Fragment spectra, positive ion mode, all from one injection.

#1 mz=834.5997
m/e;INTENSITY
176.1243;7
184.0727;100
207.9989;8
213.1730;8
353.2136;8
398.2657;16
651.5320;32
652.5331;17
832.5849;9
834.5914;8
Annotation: [M+H]+ of PC 40:6, C48H84NO8P (rule-based lipid annotation). Only the total of carbons and double bonds is known. RT = 9.6 min.
Peak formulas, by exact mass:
  398.2657 = C18H41NO6P+
  184.0727 = C5H15NO4P+

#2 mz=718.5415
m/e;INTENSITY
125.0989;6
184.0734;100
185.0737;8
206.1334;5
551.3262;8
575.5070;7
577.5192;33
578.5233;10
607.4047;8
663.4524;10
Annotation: Precursor ion composition C39H77NO8P+; no structure assigned. RT = 9.8 min.
Peak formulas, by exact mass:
  577.5192 = C37H69O4+
  184.0734 = C5H15NO4P+

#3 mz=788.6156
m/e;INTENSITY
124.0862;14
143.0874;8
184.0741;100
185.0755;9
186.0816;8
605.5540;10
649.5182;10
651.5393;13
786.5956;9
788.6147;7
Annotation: phosphatidylcholine; PC 36:1; C44H86NO8P; [M+H]+. Sum composition; the individual chains are not resolved. RT = 9.9 min.
Peak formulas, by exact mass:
  788.6147 = precursor
  649.5182 = C36H74O7P+
  605.5540 = C42H71NO+•
  184.0741 = C5H15NO4P+

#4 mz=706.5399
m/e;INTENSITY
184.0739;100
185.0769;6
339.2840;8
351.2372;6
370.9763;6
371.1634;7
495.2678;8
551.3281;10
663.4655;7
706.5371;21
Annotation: PC 30:0, C38H76NO8P, [M+H]+; phosphatidylcholine by its class-specific fragments. Only the total of carbons and double bonds is known. RT = 10.2 min.
Peak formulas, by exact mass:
  706.5371 = precursor
  184.0739 = C5H15NO4P+

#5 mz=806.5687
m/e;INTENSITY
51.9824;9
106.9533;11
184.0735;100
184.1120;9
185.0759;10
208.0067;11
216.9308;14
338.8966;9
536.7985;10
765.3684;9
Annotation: PC 38:6, C46H80NO8P, [M+H]+; phosphatidylcholine by its class-specific fragments. Sum composition; the individual chains are not resolved. RT = 13.3 min.
Peak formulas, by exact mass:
  184.1120 = C13H14N+
  184.0735 = C5H15NO4P+
  106.9533 = CO4P+

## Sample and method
Instrument: maXis
This injection: method: C18 reverse phase, ESI positive, maXis impact HD; run type: pooled QC
Title: GF vs. SPF Mouse Duodenum
